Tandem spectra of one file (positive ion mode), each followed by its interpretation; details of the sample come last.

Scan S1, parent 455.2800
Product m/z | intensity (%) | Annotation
57.0704 | 7 | C4H9+
62.0605 | 3 | 
69.0702 | 4 | C5H9+
71.0860 | 3 | 
81.0700 | 4 | 
83.0859 | 9 | C6H11+
97.1014 | 8 | C7H13+
98.9843 | 39 | H4O4P+
104.1071 | 4 | 
111.1170 | 4 | 
155.0105 | 100 | C3H8O5P+
173.0214 | 11 | C3H10O6P+
229.0478 | 13 | C6H14O7P+
313.2729 | 15 | C19H37O3+
314.2777 | 4 | 
Annotation: Likely formula C21H43O8P ([M+H]+, ion C21H44O8P+). Class: Glycerophospholipids. Estimated probability 0.96. Observed at 378 s.

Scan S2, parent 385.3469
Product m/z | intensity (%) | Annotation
67.0546 | 21 | C5H7+
79.0543 | 18 | C6H7+
95.0857 | 30 | C7H11+
107.0854 | 23 | C8H11+
109.1010 | 34 | C8H13+
121.1012 | 16 | C9H13+
123.1171 | 20 | C9H15+
135.1168 | 59 | C10H15+
147.1170 | 21 | C11H15+
149.1334 | 19 | C11H17+
155.9336 | 14 | 
161.1328 | 26 | C12H17+
163.1482 | 17 | C12H19+
175.1478 | 19 | C13H19+
215.1817 | 19 | 
337.8233 | 17 | 
385.3471 | 100 | precursor
Annotation: Ion formula C27H45O+; adduct and structure open. Class: Steroids and steroid derivatives. Estimated probability 0.99. Observed at 413 s.

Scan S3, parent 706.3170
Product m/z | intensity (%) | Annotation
70.0655 | 100 | C4H8N+
74.0604 | 3 | 
84.0447 | 18 | C4H6NO+
84.0810 | 4 | C5H10N+
86.0966 | 23 | C5H12N+
101.0711 | 26 | C4H9N2O+
116.0708 | 18 | C5H10NO2+
129.1021 | 5 | C6H13N2O+
136.0760 | 15 | C8H10NO+
141.1025 | 4 | C7H13N2O+
157.0768 | 3 | 
175.0868 | 23 | C10H11N2O+
202.0984 | 5 | C11H12N3O+
220.1085 | 4 | C11H14N3O2+
246.1243 | 5 | C13H16N3O2+
247.1088 | 11 | C13H15N2O3+
264.1337 | 5 | C13H18N3O3+
272.1396 | 18 | C15H18N3O2+
279.1344 | 4 | 
282.1243 | 4 | 
285.1356 | 5 | C15H17N4O2+
292.1302 | 3 | 
300.1350 | 30 | C16H18N3O3+
313.1297 | 4 | 
331.1389 | 5 | C15H23O8+
428.1928 | 23 | 
448.9919 | 3 | 
706.3243 | 4 | precursor
Annotation: Likely formula C35H43N7O9 ([M+H]+, ion C35H44N7O9+). Class: Polypeptides. Estimated probability 0.91. Observed at 144 s.
Candidates for C35H43N7O9 [M+H]+, with the chance of each: NC(=O)CCC(NC(=O)C(Cc1c[nH]c2ccc(O)cc12)NC(=O)C1CCCN1)C(=O)NC(Cc1ccc(O)cc1)C(=O)N1CCCC1C(=O)O (in silico), p=0.23; other, p=0.77

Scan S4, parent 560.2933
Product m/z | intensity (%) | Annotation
65.9970 | 4 | 
70.0655 | 25 | C4H8N+
72.0811 | 23 | C4H10N+
84.0447 | 10 | C4H6NO+
84.0811 | 6 | C5H10N+
86.0966 | 100 | C5H12N+
87.0554 | 4 | C3H7N2O+
101.0712 | 6 | C4H9N2O+
102.0552 | 18 | C4H8NO2+
110.0400 | 4 | 
110.0716 | 10 | C5H8N3+
129.1022 | 18 | C6H13N2O+
130.0504 | 5 | C5H8NO3+
130.0865 | 7 | C6H12NO2+
136.0764 | 7 | C8H10NO+
143.1181 | 5 | C7H15N2O+
147.1124 | 8 | C6H15N2O2+
148.0605 | 8 | C5H10NO4+
157.0978 | 4 | C7H13N2O2+
169.0612 | 5 | C7H9N2O3+
171.1122 | 5 | C8H15N2O2+
199.1814 | 22 | C11H23N2O+
202.1622 | 5 | 
213.0873 | 7 | C9H13N2O4+
215.1404 | 6 | C10H19N2O3+
227.1760 | 6 | C12H23N2O2+
Annotation: Ion formula C24H42N5O10+; adduct and structure open. Estimated probability 0.96. Observed at 119 s.

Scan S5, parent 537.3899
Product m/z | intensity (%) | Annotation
55.0546 | 4 | C4H7+
56.0500 | 4 | C3H6N+
70.0655 | 29 | C4H8N+
72.0812 | 52 | C4H10N+
84.0811 | 82 | C5H10N+
86.0966 | 95 | C5H12N+
102.0552 | 6 | C4H8NO2+
110.0717 | 6 | 
116.0705 | 5 | C5H10NO2+
120.0809 | 48 | C8H10N+
128.0707 | 7 | C6H10NO2+
129.1024 | 55 | C6H13N2O+
130.0865 | 34 | C6H12NO2+
136.0761 | 30 | C8H10NO+
147.1128 | 28 | C6H15N2O2+
148.0040 | 30 | 
159.0920 | 7 | C10H11N2+
187.1083 | 20 | C8H15N2O3+
199.1494 | 5 | C15H19+
227.1446 | 4 | 
319.2422 | 13 | 
337.2527 | 26 | 
411.2512 | 6 | C21H35N2O6+
483.3583 | 31 | C30H47N2O3+ (3 H2O lost)
501.3669 | 26 | 
502.3712 | 4 | 
519.3781 | 18 | C30H51N2O5+ (H2O lost)
537.3912 | 100 | precursor
Annotation: Likely formula C30H52N2O6 ([M+H]+, ion C30H53N2O6+). Estimated probability 0.90. Observed at 238 s.

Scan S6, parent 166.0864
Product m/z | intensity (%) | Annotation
103.0543 | 3 | 
120.0810 | 100 | C8H10N+ (CH2O2 lost)
123.0443 | 9 | C7H7O2+ (C2H5N lost)
137.0600 | 25 | C8H9O2+ (CH3N lost)
138.0633 | 4 | 
142.9676 | 5 | 
166.0866 | 3 | precursor
Annotation: Ion formula C9H12NO2+; adduct and structure open. Estimated probability 1.00. Observed at 71 s.

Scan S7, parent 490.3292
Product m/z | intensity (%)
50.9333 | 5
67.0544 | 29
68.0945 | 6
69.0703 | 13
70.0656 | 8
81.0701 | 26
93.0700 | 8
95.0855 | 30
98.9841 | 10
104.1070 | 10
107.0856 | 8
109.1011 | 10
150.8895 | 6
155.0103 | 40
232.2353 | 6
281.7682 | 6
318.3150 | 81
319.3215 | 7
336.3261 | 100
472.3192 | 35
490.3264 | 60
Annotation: No annotation. Observed at 398 s.

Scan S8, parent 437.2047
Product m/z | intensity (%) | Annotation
70.0656 | 20 | C4H8N+
72.0812 | 13 | C4H10N+
84.0446 | 4 | C4H6NO+
84.0809 | 8 | C5H10N+
86.0966 | 34 | C5H12N+
87.0998 | 4 | 
102.0550 | 2 | C4H8NO2+
110.0714 | 5 | 
116.0707 | 1 | 
120.0810 | 11 | C8H10N+
129.1024 | 6 | C6H13N2O+
130.0652 | 1 | 
130.0864 | 1 | 
132.1027 | 2 | C6H14NO2+
136.0759 | 3 | C8H10NO+
173.1289 | 3 | C8H17N2O2+
211.1057 | 2 | C8H16N2NaO3+
324.1889 | 5 | 
437.2057 | 100 | precursor
Annotation: Likely formula C23H30N2O5 ([M+Na]+, ion C23H30N2NaO5+). Class: Phenols. Another ion of the same compound would help confirm this. Estimated probability 0.90. Observed at 194 s.

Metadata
Source: Mus musculus
MS platform: Q Exactive
Material: caecum
Method: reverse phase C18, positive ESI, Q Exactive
Extract: methanol-water (1:1)
Title: ABX 3D Mouse Plates 1-16
Tags: 3DMouse
Accession: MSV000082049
